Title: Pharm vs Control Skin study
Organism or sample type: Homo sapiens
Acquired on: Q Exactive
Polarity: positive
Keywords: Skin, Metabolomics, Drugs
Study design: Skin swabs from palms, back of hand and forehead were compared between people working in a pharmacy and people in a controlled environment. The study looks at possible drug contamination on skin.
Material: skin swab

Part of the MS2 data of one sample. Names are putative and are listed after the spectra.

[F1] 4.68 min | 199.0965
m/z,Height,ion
55.055,139,C4H7+
67.055,98,C5H7+
69.070,377,C5H9+
79.054,115,C6H7+
81.070,88,C6H9+
83.086,147,C6H11+
85.029,124,C4H5O2+
93.070,105,C7H9+
95.049,141,C6H7O+
97.065,88,C6H9O+
97.101,243,C7H13+
106.992,95,
107.086,302,C8H11+
111.081,999,C7H11O+
123.080,110,C8H11O+
125.096,160,C8H13O+
135.081,102,C9H11O+
139.075,601,C8H11O2+
140.047,129,C7H8O3+•
153.091,633,C9H13O2+
181.086,456,C10H13O3+
199.097,127,C10H15O4+ (precursor)
[F2] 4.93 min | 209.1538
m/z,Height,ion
55.018,141,C3H3O+
81.070,123,C6H9+
85.065,127,C5H9O+
93.070,182,C7H9+
95.086,173,C7H11+
99.044,152,C5H7O2+
99.080,115,C6H11O+
107.086,158,C8H11+
109.102,121,C8H13+
121.102,192,C9H13+
123.081,296,C8H11O+
133.101,124,C10H13+
135.117,134,C10H15+
149.060,160,
149.096,124,C10H13O+
149.133,164,C11H17+
151.112,150,C10H15O+
153.092,128,C9H13O2+
177.055,159,
191.107,136,
191.143,125,C13H19O+
209.154,999,C13H21O2+ (precursor)
[F3] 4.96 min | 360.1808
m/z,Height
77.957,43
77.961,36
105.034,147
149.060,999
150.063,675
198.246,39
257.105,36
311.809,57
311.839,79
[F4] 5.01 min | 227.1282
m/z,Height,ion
55.055,103,C4H7+
67.055,120,C5H7+
69.070,86,C5H9+
71.049,67,C4H7O+
79.054,90,C6H7+
81.070,89,C6H9+
83.086,95,C6H11+
93.070,87,C7H9+
97.101,294,C7H13+
107.086,184,C8H11+
109.065,78,C7H9O+
109.101,282,C8H13+
121.101,94,C9H13+
123.081,153,C8H11O+
125.096,450,C8H13O+
127.112,57,C8H15O+
135.080,87,C9H11O+
151.113,124,C10H15O+
171.101,96,C9H15O3+
189.112,217,C9H17O4+
209.154,122,
227.128,999,C12H19O4+ (precursor)
[F5] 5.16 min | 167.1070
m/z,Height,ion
59.050,84,C3H7O+
79.054,110,C6H7+
81.070,208,C6H9+
84.960,663,
85.065,93,C5H9O+
91.054,88,C7H7+
93.070,394,C7H9+
95.085,240,C7H11+
97.065,140,C6H9O+
102.970,83,
105.070,123,C8H9+
107.086,505,C8H11+
109.065,260,C7H9O+
121.101,999,C9H13+
123.081,165,C8H11O+
125.096,195,C8H13O+
125.108,114,
131.085,95,C10H11+
139.112,274,C9H15O+
149.024,160,
149.096,217,C10H13O+
167.106,270,C10H15O2+ (precursor)
[F6] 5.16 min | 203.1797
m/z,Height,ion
69.070,108,C5H9+
77.955,65,
77.959,109,
81.070,310,C6H9+
83.086,79,C6H11+
89.901,54,
95.085,138,C7H11+
105.070,311,C8H9+
107.086,101,C8H11+
109.101,169,C8H13+
119.086,272,C9H11+
121.101,131,C9H13+
133.101,358,C10H13+
147.117,542,C11H15+
161.132,157,C12H17+
203.179,999,C15H23+ (precursor)
[F7] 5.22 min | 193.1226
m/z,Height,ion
81.034,57,C5H5O+
81.070,81,C6H9+
93.070,72,C7H9+
95.049,57,C6H7O+
95.086,62,C7H11+
105.070,130,C8H9+
107.086,72,C8H11+
109.065,47,C7H9O+
109.101,57,C8H13+
119.086,55,C9H11+
123.044,43,C7H7O2+
123.080,47,C8H11O+
133.065,62,C9H9O+
133.101,73,C10H13+
135.081,41,C9H11O+
135.117,101,C10H15+
147.117,56,C11H15+
151.112,32,C10H15O+
161.060,46,
175.112,36,C12H15O+
175.148,32,
193.122,999,C12H17O2+ (precursor)
[F8] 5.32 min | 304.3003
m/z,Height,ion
58.066,149,C3H8N+
91.054,503,C7H7+
212.237,251,C14H30N+
304.300,999,C21H38N+ (precursor)
[F9] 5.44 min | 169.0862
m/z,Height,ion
67.055,123,C5H7+
71.050,88,C4H7O+
79.055,122,C6H7+
81.070,687,C6H9+
93.070,142,C7H9+
95.049,118,C6H7O+
95.086,274,C7H11+
107.086,354,C8H11+
109.029,87,C6H5O2+
109.065,999,C7H9O+
109.101,259,
111.044,281,C6H7O2+
111.081,121,C7H11O+
123.081,658,C8H11O+
123.117,543,
124.112,159,
126.031,83,
127.075,135,C7H11O2+
141.055,310,C7H9O3+
151.076,101,C9H11O2+
151.112,220,
169.086,109,C9H13O3+ (precursor)
[F10] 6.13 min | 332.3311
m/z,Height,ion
58.066,136,C3H8N+
70.956,42,
91.054,445,C7H7+
91.895,37,
149.060,90,
240.268,190,C16H34N+
332.332,999,C23H42N+ (precursor)
[F11] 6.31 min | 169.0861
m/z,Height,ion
77.962,140,
79.055,91,C6H7+
81.070,567,C6H9+
93.070,67,C7H9+
95.086,207,C7H11+
99.081,68,C6H11O+
100.112,90,
107.086,121,C8H11+
109.029,92,C6H5O2+
109.065,999,C7H9O+
109.101,87,
111.044,392,C6H7O2+
123.080,520,C8H11O+
123.117,190,
124.112,82,
126.128,62,
127.076,169,C7H11O2+
141.055,148,C7H9O3+
141.090,59,
151.076,84,C9H11O2+
151.112,74,
169.086,89,C9H13O3+ (precursor)
[F12] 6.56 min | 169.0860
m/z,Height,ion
69.034,60,C4H5O+
79.055,80,C6H7+
81.070,448,C6H9+
95.086,112,C7H11+
99.080,86,C6H11O+
100.112,75,
103.018,64,
107.086,59,C8H11+
109.028,78,C6H5O2+
109.065,999,C7H9O+
109.101,57,
111.044,316,C6H7O2+
123.081,659,C8H11O+
123.117,88,
124.112,81,
126.031,61,
127.076,152,C7H11O2+
141.055,192,C7H9O3+
146.030,55,
151.075,79,C9H11O2+
169.086,161,C9H13O3+ (precursor)

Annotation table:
F1 (199.0965): Ion C10H15O4+, likely [M+H]+ of C10H14O4; structure open. (p = 0.92)
F2 (209.1538): Ion formula C13H21O2+; adduct and structure open.
F3 (360.1808): No confident match or formula.
F4 (227.1282): Ion formula C12H19O4+; adduct and structure open. May be an in-source fragment. (p = 0.99)
F5 (167.1070): Ion formula C10H15O2+; adduct and structure open. (p = 1.00)
F6 (203.1797): Ion formula C15H23+; adduct and structure open. (p = 1.00)
F7 (193.1226): Ion formula C12H17O2+; adduct and structure open. (p = 1.00)
F8 (304.3003): Benzododecinium, CCCCCCCCCCCC[N+](C)(C)Cc1ccccc1 or a close isomer (C21H38N, [M]+). (p = 0.97).
Chance of each structure for C21H38N [M]+: Benzododecinium, CCCCCCCCCCCC[N+](C)(C)Cc1ccccc1 (97%); not listed (3%)
F9 (169.0862): Ion C9H13O3+, likely [M+H]+ of C9H12O3; structure open. (p = 0.75)
F10 (332.3311): Benzyl-dimethyl-tetradecylammonium, CCCCCCCCCCCCCC[N+](C)(C)Cc1ccccc1 or a close isomer (C23H42N, [M]+). Likely class: Benzene and substituted derivatives. (p = 0.94).
Chance of each structure for C23H42N [M]+: Benzyl-dimethyl-tetradecylammonium, CCCCCCCCCCCCCC[N+](C)(C)Cc1ccccc1 (94%); not listed (6%)
F11 (169.0861): Ion C9H13O3+, likely [M+H]+ of C9H12O3; structure open.
Chance of each structure for C9H12O3 [M+H]+: 3-methyl-2-(3-oxobutyl)-2H-furan-5-one, CC(=O)CCC1OC(=O)C=C1C (24%); CC(=O)CCC1=C(C)COC1=O (in silico) (8%); 3,5-dimethyl-5-(2-oxopropyl)furan-2-one, CC(=O)CC1(C)C=C(C)C(=O)O1 (5%); 2-(3-oxobutyl)cyclopentane-1,3-dione, CC(=O)CCC1C(=O)CCC1=O (3%); not listed (60%)
F12 (169.0860): Ion C9H13O3+, likely [M+H]+ of C9H12O3; structure open. (p = 0.79).
Chance of each structure for C9H12O3 [M+H]+: 3-methyl-2-(3-oxobutyl)-2H-furan-5-one, CC(=O)CCC1OC(=O)C=C1C (24%); CC(=O)CCC1=C(C)COC1=O (in silico) (8%); 3,5-dimethyl-5-(2-oxopropyl)furan-2-one, CC(=O)CC1(C)C=C(C)C(=O)O1 (5%); 2-(3-oxobutyl)cyclopentane-1,3-dione, CC(=O)CCC1C(=O)CCC1=O (3%); not listed (60%)
